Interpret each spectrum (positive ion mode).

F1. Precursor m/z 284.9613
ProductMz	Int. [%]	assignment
125.000	11
150.856	2
160.976	14
186.992	23
203.883	2
203.968	11
222.968	100
223.972	4
236.929	2
248.985	2	C6H12Cl2O4P+ (HCl lost)
249.187	2
256.836	2
256.844	2
263.002	2
Assignment: Putatively Tris(2-chloroethyl) phosphate (C6H12Cl3O4P, [M+H]+): O=P(OCCCl)(OCCCl)OCCCl. Elutes at 29.2 min.

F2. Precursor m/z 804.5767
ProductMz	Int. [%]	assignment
236.150	5	C10H22NO5+
449.061	1
458.362	2
502.353	97	C30H48NO5+
502.847	1
503.357	25
520.363	100	C30H50NO6+
521.367	25
Assignment: Ion C50H78NO7+, likely [M+H]+ of C50H77NO7; structure open. Elutes at 36.5 min.

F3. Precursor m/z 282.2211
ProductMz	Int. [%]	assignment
106.065	1
134.096	100	C9H12N+
134.164	2
135.100	27
170.096	9	C12H12N+
171.100	3
196.112	2
203.968	3
210.127	20	C15H16N+ (C5H12 lost)
211.136	55	C15H17N+•
212.138	31
282.221	12	C20H28N+ (precursor)
Assignment: Ion C20H28N+, likely [M+H]+ of C20H27N; structure open. Elutes at 31.1 min.
Candidates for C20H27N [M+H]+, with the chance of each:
  N-phenyl-4-(2,4,4-trimethylpentan-2-yl)aniline, CC(C)(C)CC(C)(C)c1ccc(Nc2ccccc2)cc1 (0.26)
  DBDPA, CC(C)(C)c1ccc(Nc2ccc(C(C)(C)C)cc2)cc1 (0.17)
  4-(2-methylheptan-2-yl)-N-phenylaniline, CCCCCC(C)(C)c1ccc(Nc2ccccc2)cc1 (0.07)
  none of these (0.50)

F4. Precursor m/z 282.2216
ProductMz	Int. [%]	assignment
134.096	100	C9H12N+
170.096	11	C12H12N+
180.080	3
181.088	4
182.096	4
194.096	2
196.112	8	C14H14N+ (C6H14 lost)
203.971	2
210.127	28	C15H16N+ (C5H12 lost)
211.135	69	C15H17N+•
226.159	3
247.241	4
265.252	7
282.221	89	C20H28N+ (precursor)
Assignment: Ion C20H28N+, likely [M+H]+ of C20H27N; structure open. Elutes at 31.0 min.
Candidates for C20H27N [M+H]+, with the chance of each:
  N-phenyl-4-(2,4,4-trimethylpentan-2-yl)aniline, CC(C)(C)CC(C)(C)c1ccc(Nc2ccccc2)cc1 (0.32)
  DBDPA, CC(C)(C)c1ccc(Nc2ccc(C(C)(C)C)cc2)cc1 (0.04)
  none of these (0.64)

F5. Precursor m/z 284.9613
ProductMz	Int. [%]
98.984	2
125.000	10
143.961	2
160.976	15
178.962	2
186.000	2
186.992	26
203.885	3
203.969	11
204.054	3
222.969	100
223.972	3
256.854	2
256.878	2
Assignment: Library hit: Tris(2-chloroethyl) phosphate; C6H12Cl3O4P; [M+H]+; O(CCCl)P(=O)(OCCCl)OCCCl. Elutes at 28.9 min.

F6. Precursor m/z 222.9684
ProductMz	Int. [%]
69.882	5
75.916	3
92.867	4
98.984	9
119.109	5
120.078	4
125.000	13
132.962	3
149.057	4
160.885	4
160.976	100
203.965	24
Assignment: The ion is C4H10Cl2O4P+. May be an in-source fragment. Elutes at 28.6 min.

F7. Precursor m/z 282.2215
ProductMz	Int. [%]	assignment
106.065	1
134.096	95	C9H12N+
134.164	1
170.096	9	C12H12N+
180.081	1
181.088	1
182.096	2
196.112	4	C14H14N+ (C6H14 lost)
203.969	2
210.128	25	C15H16N+ (C5H12 lost)
211.135	70	C15H17N+•
247.241	1
265.252	2
282.221	100	C20H28N+ (precursor)
Assignment: Ion C20H28N+, likely [M+H]+ of C20H27N; structure open. Elutes at 31.0 min.
Candidates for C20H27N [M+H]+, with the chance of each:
  N-phenyl-4-(2,4,4-trimethylpentan-2-yl)aniline, CC(C)(C)CC(C)(C)c1ccc(Nc2ccccc2)cc1 (0.32)
  DBDPA, CC(C)(C)c1ccc(Nc2ccc(C(C)(C)C)cc2)cc1 (0.04)
  none of these (0.64)

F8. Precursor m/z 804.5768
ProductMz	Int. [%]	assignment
236.150	5	C10H22NO5+
257.024	1
329.920	1
389.288	2
418.958	1
449.062	2
502.353	96	C30H48NO5+
502.844	1
503.357	26
520.363	100	C30H50NO6+
521.367	25
646.647	2
654.251	1
804.567	2
Assignment: Ion C50H78NO7+, likely [M+H]+ of C50H77NO7; structure open. Elutes at 36.4 min.

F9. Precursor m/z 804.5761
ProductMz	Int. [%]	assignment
236.150	6	C10H22NO5+
256.945	2
372.400	2
389.270	3
449.058	4
450.167	2
472.970	2
502.353	100	C30H48NO5+
503.357	25
520.363	93	C30H50NO6+
521.366	23
703.815	3
777.555	2
804.579	3	C50H78NO7+ (precursor)
Assignment: Ion C50H78NO7+, likely [M+H]+ of C50H77NO7; structure open. Elutes at 36.3 min.

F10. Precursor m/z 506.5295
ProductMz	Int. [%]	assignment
137.174	2
203.891	2
203.975	11
204.060	2
256.264	4
256.880	2
268.264	3
268.300	100	C18H38N+
269.303	15
389.269	2
408.422	2
434.972	2
449.037	3
472.967	3
Assignment: Ion C34H68NO+, likely [M+H]+ of C34H67NO; structure open. Elutes at 34.2 min.
Candidates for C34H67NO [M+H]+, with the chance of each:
  N-[(Z)-octadec-9-enyl]hexadecanamide, CCCCCCCCC=CCCCCCCCCNC(=O)CCCCCCCCCCCCCCC (0.51)
  none of these (0.49)

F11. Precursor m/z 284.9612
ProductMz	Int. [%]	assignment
125.000	11
160.977	13
186.992	25
201.133	3
203.885	2
203.969	11
216.952	2
222.969	100
223.972	4
243.971	2
248.984	3	C6H12Cl2O4P+ (HCl lost)
256.860	2
256.924	2
256.958	2
Assignment: [M+H]+ of Tris(2-chloroethyl) phosphate (C6H12Cl3O4P); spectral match. O=P(OCCCl)(OCCCl)OCCCl. Elutes at 28.8 min.

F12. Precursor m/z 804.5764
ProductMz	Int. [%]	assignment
236.150	5	C10H22NO5+
449.066	1
458.364	1
502.353	99	C30H48NO5+
502.842	1
503.357	27
520.363	100	C30H50NO6+
520.875	1
521.367	24
Assignment: Ion C50H78NO7+, likely [M+H]+ of C50H77NO7; structure open. Elutes at 36.7 min.

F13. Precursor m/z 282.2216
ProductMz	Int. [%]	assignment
134.096	100	C9H12N+
135.100	5
170.096	15	C12H12N+
180.081	6
181.088	9
182.096	9	C13H12N+
196.112	21	C14H14N+ (C6H14 lost)
210.127	35	C15H16N+ (C5H12 lost)
211.135	67	C15H17N+•
212.138	6
226.159	9	C16H20N+ (C4H8 lost)
247.241	15
265.252	17
282.221	52	C20H28N+ (precursor)
Assignment: Ion C20H28N+, likely [M+H]+ of C20H27N; structure open. Elutes at 30.9 min.
Candidates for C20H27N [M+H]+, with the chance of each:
  N-phenyl-4-(2,4,4-trimethylpentan-2-yl)aniline, CC(C)(C)CC(C)(C)c1ccc(Nc2ccccc2)cc1 (0.32)
  DBDPA, CC(C)(C)c1ccc(Nc2ccc(C(C)(C)C)cc2)cc1 (0.04)
  none of these (0.64)

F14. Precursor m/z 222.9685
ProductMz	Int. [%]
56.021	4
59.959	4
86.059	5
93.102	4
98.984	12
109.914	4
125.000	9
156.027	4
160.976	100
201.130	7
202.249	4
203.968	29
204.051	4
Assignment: The ion is C4H10Cl2O4P+. May be an in-source fragment. Elutes at 29.4 min.

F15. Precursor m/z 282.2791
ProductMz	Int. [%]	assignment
134.096	10
135.117	4
149.132	6	C11H17+
163.148	6
170.096	12
177.164	4
191.179	4
203.971	4
210.127	4
212.200	4
226.159	30
227.162	4
247.241	84	C18H31+ (H2O + NH3 lost)
265.252	100	C18H33O+ (NH3 lost)
Assignment: The ion is C18H36NO+. Elutes at 30.6 min.

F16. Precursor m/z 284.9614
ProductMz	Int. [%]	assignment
81.069	1
83.886	2
125.000	11
129.960	2
160.976	14
186.992	23
190.141	1
201.131	2
203.968	9
204.053	2
222.968	100
223.972	3
238.881	2
248.984	2	C6H12Cl2O4P+ (HCl lost)
Assignment: Level 2: Tris(2-chloroethyl) phosphate | C6H12Cl3O4P | [M+H]+ | ClCCOP(=O)(OCCCl)OCCCl. Elutes at 28.7 min.

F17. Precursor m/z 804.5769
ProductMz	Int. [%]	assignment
236.150	5	C10H22NO5+
256.905	1
256.928	1
449.051	2
458.364	2
502.353	100	C30H48NO5+
502.843	1
503.357	25
519.153	1
520.364	100	C30H50NO6+
521.367	26
804.578	1	C50H78NO7+ (precursor)
Assignment: Ion C50H78NO7+, likely [M+H]+ of C50H77NO7; structure open. Elutes at 36.8 min.

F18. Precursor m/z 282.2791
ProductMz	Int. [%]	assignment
134.096	20
135.117	5	C10H15+
149.132	5	C11H17+
163.148	6
170.096	24
177.163	5
191.179	4
210.127	12
212.200	4
226.159	59
227.162	4
247.242	86	C18H31+ (H2O + NH3 lost)
265.252	100	C18H33O+ (NH3 lost)
267.198	4
Assignment: The ion is C18H36NO+. Elutes at 30.7 min.

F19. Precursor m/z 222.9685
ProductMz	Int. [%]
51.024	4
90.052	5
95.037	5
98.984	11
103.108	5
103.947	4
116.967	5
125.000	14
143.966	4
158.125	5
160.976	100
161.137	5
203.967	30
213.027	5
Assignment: The ion is C4H10Cl2O4P+. May be an in-source fragment. Elutes at 29.7 min.

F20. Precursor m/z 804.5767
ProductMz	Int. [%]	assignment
236.150	6	C10H22NO5+
293.954	1
449.076	1
501.863	1
502.354	96	C30H48NO5+
502.843	1
503.357	31
504.360	5
519.848	1
520.364	100	C30H50NO6+
521.367	29
522.370	5
646.666	1
Assignment: Ion C50H78NO7+, likely [M+H]+ of C50H77NO7; structure open. Elutes at 36.8 min.

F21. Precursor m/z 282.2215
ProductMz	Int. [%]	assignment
106.065	1
134.074	1
134.096	100	C9H12N+
134.164	1
135.100	5
170.096	8	C12H12N+
196.112	2
203.966	2
210.128	23	C15H16N+ (C5H12 lost)
211.135	69	C15H17N+•
212.138	5
225.151	1
265.252	1
282.221	37	C20H28N+ (precursor)
Assignment: Ion C20H28N+, likely [M+H]+ of C20H27N; structure open. Elutes at 31.1 min.
Candidates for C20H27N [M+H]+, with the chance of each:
  N-phenyl-4-(2,4,4-trimethylpentan-2-yl)aniline, CC(C)(C)CC(C)(C)c1ccc(Nc2ccccc2)cc1 (0.32)
  DBDPA, CC(C)(C)c1ccc(Nc2ccc(C(C)(C)C)cc2)cc1 (0.04)
  none of these (0.64)

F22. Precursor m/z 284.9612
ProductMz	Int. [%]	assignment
102.014	2
117.002	2
125.000	11
160.976	12
169.163	2
186.992	24
203.883	3
203.967	12
222.968	100
223.972	3
248.985	2	C6H12Cl2O4P+ (HCl lost)
256.901	2
256.912	2
267.211	2
Assignment: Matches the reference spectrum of Tris(2-chloroethyl) phosphate. Formula C6H12Cl3O4P, ion [M+H]+, structure O=P(OCCCl)(OCCCl)OCCCl. Elutes at 29.4 min.

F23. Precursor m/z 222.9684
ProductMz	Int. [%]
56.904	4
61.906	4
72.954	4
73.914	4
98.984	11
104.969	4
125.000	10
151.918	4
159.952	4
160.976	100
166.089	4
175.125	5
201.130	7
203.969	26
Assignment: The ion is C4H10Cl2O4P+. May be an in-source fragment. Elutes at 29.4 min.

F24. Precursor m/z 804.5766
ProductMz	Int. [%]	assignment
236.150	4
256.920	3
257.030	2
294.067	3
329.921	2
418.935	2
449.060	4
502.353	100	C30H48NO5+
503.357	27
520.364	98	C30H50NO6+
521.367	25
646.643	3
737.643	2
804.570	3	C50H78NO7+ (precursor)
Assignment: Ion C50H78NO7+, likely [M+H]+ of C50H77NO7; structure open. Elutes at 37.0 min.

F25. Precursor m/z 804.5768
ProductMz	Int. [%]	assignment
236.150	6	C10H22NO5+
389.287	1
449.057	2
502.353	98	C30H48NO5+
502.840	1
503.357	31
504.358	5
520.363	100	C30H50NO6+
520.875	1
521.367	31
522.370	3
Assignment: Ion C50H78NO7+, likely [M+H]+ of C50H77NO7; structure open. Elutes at 36.4 min.

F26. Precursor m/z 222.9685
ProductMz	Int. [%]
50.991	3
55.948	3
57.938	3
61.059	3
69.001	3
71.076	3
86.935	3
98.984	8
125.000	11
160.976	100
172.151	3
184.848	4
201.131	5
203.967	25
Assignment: The ion is C4H10Cl2O4P+. May be an in-source fragment. Elutes at 28.5 min.

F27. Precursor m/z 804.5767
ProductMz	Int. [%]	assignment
236.150	4	C10H22NO5+
458.364	1
502.353	100	C30H48NO5+
503.357	27
520.364	96	C30H50NO6+
521.367	24
804.582	1	C50H78NO7+ (precursor)
Assignment: Ion C50H78NO7+, likely [M+H]+ of C50H77NO7; structure open. Elutes at 36.8 min.

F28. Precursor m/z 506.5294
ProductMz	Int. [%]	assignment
126.039	2
203.891	2
203.975	11
268.264	4
268.300	100	C18H38N+
269.303	14
294.070	3
302.686	2
329.920	2
389.271	3
407.299	2
422.437	3
440.205	2
449.056	4
Assignment: Ion C34H68NO+, likely [M+H]+ of C34H67NO; structure open. Elutes at 34.3 min.
Candidates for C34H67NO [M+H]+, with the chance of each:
  N-[(Z)-octadec-9-enyl]hexadecanamide, CCCCCCCCC=CCCCCCCCCNC(=O)CCCCCCCCCCCCCCC (0.51)
  none of these (0.49)

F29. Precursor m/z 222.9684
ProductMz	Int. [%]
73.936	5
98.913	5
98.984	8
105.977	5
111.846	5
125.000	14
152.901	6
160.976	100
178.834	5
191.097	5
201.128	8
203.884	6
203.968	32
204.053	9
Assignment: The ion is C4H10Cl2O4P+. May be an in-source fragment. Elutes at 30.0 min.

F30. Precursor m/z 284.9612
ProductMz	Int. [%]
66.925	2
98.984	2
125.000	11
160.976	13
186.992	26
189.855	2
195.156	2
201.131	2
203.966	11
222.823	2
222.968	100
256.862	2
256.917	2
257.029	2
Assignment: Putatively Tris(2-chloroethyl) phosphate (C6H12Cl3O4P, [M+H]+): O=P(OCCCl)(OCCCl)OCCCl. Elutes at 29.0 min.

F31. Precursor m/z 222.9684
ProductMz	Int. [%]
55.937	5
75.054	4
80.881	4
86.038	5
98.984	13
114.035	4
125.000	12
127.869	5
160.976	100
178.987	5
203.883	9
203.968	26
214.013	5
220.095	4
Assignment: The ion is C4H10Cl2O4P+. May be an in-source fragment. Elutes at 29.6 min.

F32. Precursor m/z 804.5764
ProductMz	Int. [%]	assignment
236.150	5	C10H22NO5+
458.364	1
502.353	97	C30H48NO5+
503.357	29
503.504	1
504.361	4
519.154	1
520.363	100	C30H50NO6+
520.877	1
521.367	31
521.577	1
522.370	5
Assignment: Ion C50H78NO7+, likely [M+H]+ of C50H77NO7; structure open. Elutes at 36.7 min.

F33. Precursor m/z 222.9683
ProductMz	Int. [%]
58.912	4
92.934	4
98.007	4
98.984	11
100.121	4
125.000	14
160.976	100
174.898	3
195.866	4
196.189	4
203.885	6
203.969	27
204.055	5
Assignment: The ion is C4H10Cl2O4P+. May be an in-source fragment. Elutes at 28.7 min.

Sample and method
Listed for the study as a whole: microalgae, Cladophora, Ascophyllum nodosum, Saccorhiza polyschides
Acquired on: LTQ Orbitrap
Study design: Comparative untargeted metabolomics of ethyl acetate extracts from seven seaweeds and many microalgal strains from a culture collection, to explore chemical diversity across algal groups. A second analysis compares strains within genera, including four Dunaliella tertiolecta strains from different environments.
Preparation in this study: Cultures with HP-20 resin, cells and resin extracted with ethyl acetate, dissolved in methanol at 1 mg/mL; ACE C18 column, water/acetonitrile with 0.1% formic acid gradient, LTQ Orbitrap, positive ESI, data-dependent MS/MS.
Extract: ethyl acetate
Material: microalgal culture extract
Strain: CCAP 860-7
Data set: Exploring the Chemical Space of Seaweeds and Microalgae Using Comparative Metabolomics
Tags: microalgae, seaweed, comparative metabolomics, chemical diversity
